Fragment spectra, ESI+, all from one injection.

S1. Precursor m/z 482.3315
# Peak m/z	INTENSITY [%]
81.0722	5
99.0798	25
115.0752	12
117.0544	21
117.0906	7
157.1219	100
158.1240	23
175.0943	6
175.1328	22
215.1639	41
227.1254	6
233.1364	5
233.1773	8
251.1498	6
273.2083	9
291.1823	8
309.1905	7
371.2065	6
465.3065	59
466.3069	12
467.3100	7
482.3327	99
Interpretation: C23H48NO9+; most likely C23H44O9 as [M+NH4]+. No structure assigned. RT = 5.3 min.
Peak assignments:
  482.3327 = precursor
  465.3065 = C23H45O9+ (NH3 lost)
  309.1905 = C14H29O7+ (C9H19NO2 lost)
  251.1498 = C11H23O6+
  233.1364 = C11H21O5+
  215.1639 = C12H23O3+
  175.1328 = C9H19O3+
  157.1219 = C9H17O2+
  117.0906 = C6H13O2+
  117.0544 = C5H9O3+
  115.0752 = C6H11O2+
  99.0798 = C6H11O+
Chance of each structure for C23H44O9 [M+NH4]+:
  C=CCOCC(C)OCC(C)OCC(C)OCC(C)OCC(C)OCC(C)OCC(=O)O (in silico), p=0.11
  none of these, p=0.89

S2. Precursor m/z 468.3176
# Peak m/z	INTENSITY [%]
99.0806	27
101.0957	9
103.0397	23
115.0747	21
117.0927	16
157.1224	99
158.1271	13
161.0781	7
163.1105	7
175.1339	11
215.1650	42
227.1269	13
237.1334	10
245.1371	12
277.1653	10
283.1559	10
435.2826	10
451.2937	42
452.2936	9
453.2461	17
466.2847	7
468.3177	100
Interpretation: C22H46NO9+; most likely C22H42O9 as [M+NH4]+. No structure assigned. RT = 4.9 min.
Peak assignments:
  468.3177 = precursor
  277.1653 = C13H25O6+ (C9H21NO3 lost)
  245.1371 = C12H21O5+
  237.1334 = C10H21O6+
  227.1269 = C12H19O4+
  215.1650 = C12H23O3+
  175.1339 = C9H19O3+
  163.1105 = C11H15O+
  157.1224 = C9H17O2+
  115.0747 = C6H11O2+
  103.0397 = C4H7O3+
  101.0957 = C6H13O+
  99.0806 = C6H11O+

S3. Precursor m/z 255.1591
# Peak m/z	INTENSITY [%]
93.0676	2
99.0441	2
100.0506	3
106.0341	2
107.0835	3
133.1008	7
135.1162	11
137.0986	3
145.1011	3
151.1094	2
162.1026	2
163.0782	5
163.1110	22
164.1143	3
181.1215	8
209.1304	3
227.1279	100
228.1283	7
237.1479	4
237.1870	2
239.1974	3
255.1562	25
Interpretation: C14H23O4+ fits the precursor and fragments; [M+H]+ of C14H22O4. Structure not assigned. RT = 5.1 min.
Peak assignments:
  255.1562 = precursor
  237.1479 = C14H21O3+ (H2O lost)
  227.1279 = C12H19O4+ (C2H4 lost)
  181.1215 = C11H17O2+ (C3H6O2 lost)
  163.1110 = C11H15O+ (C3H8O3 lost)
  135.1162 = C10H15+ (C4H8O4 lost)
  133.1008 = C10H13+ (C4H10O4 lost)

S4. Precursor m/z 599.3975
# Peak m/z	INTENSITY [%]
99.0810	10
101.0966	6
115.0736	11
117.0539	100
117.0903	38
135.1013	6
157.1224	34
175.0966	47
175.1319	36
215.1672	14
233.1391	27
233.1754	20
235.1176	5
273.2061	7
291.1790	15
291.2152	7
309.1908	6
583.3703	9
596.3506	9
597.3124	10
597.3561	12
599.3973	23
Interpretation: C29H59O12+; most likely C29H58O12 as [M+H]+. No structure assigned. RT = 5.0 min.
Peak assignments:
  599.3973 = precursor
  583.3703 = C28H55O12+ (CH4 lost)
  309.1908 = C14H29O7+
  291.2152 = C15H31O5+
  291.1790 = C14H27O6+
  273.2061 = C15H29O4+
  235.1176 = C10H19O6+
  233.1754 = C12H25O4+
  233.1391 = C11H21O5+
  175.1319 = C9H19O3+
  175.0966 = C8H15O4+
  157.1224 = C9H17O2+
  135.1013 = C6H15O3+
  117.0903 = C6H13O2+
  117.0539 = C5H9O3+
  101.0966 = C6H13O+
  99.0810 = C6H11O+
Chance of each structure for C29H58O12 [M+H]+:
  CC(O)COC(C)COC(C)COC(C)COC(C)COC(C)COC(C)COC(C)COC(C)COCC(=O)O (in silico), p=0.11
  CC(CO)OCC(C)OCC(C)OCC(C)OCC(C)OCC(C)OCC(C)OCC(C)OCC(C)OCC(=O)O (in silico), p=0.03
  none of these, p=0.86

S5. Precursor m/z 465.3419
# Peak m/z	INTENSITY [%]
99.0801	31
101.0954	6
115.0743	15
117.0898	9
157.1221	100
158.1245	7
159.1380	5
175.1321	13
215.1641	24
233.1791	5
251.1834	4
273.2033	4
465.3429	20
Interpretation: C24H49O8+; most likely C24H48O8 as [M+H]+. No structure assigned. RT = 5.5 min.
Peak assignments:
  465.3429 = precursor
  251.1834 = C12H27O5+
  215.1641 = C12H23O3+
  175.1321 = C9H19O3+
  159.1380 = C9H19O2+
  157.1221 = C9H17O2+
  117.0898 = C6H13O2+
  115.0743 = C6H11O2+
  101.0954 = C6H13O+
  99.0801 = C6H11O+
Chance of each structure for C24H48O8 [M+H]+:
  C=CCOCC(C)OCC(C)OCC(C)OCC(C)OCC(C)OCC(C)OCC(C)O (in silico), p=0.16
  CCC(C)(C)C(=O)OCC(C)OCC(C)OCC(C)OCC(C)OCC(C)OCC(C)O, p=0.03
  none of these, p=0.81

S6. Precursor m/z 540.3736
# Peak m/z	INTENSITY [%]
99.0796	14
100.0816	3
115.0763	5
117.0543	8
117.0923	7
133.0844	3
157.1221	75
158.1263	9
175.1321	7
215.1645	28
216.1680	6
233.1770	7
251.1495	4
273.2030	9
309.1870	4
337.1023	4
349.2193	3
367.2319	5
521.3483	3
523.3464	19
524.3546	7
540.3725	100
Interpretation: C26H54NO10+; most likely C26H50O10 as [M+NH4]+. No structure assigned. RT = 5.6 min.
Peak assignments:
  540.3725 = precursor
  523.3464 = C26H51O10+ (NH3 lost)
  367.2319 = C17H35O8+ (C9H19NO2 lost)
  251.1495 = C11H23O6+
  215.1645 = C12H23O3+
  175.1321 = C9H19O3+
  157.1221 = C9H17O2+
  117.0543 = C5H9O3+
  115.0763 = C6H11O2+
  99.0796 = C6H11O+

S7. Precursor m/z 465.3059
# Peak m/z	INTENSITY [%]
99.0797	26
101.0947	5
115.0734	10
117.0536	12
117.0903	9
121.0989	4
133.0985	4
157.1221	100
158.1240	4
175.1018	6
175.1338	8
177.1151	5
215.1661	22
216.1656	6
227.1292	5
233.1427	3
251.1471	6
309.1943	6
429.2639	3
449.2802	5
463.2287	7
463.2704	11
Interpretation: The ion is C23H45O9+. This ion alone may not settle the call. RT = 5.3 min.
Peak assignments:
  251.1471 = C11H23O6+
  227.1292 = C12H19O4+
  175.1338 = C9H19O3+
  157.1221 = C9H17O2+
  117.0903 = C6H13O2+
  117.0536 = C5H9O3+
  99.0797 = C6H11O+

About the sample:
Organism listed for the study: Homo sapiens
Acquired on: maXis
Preparation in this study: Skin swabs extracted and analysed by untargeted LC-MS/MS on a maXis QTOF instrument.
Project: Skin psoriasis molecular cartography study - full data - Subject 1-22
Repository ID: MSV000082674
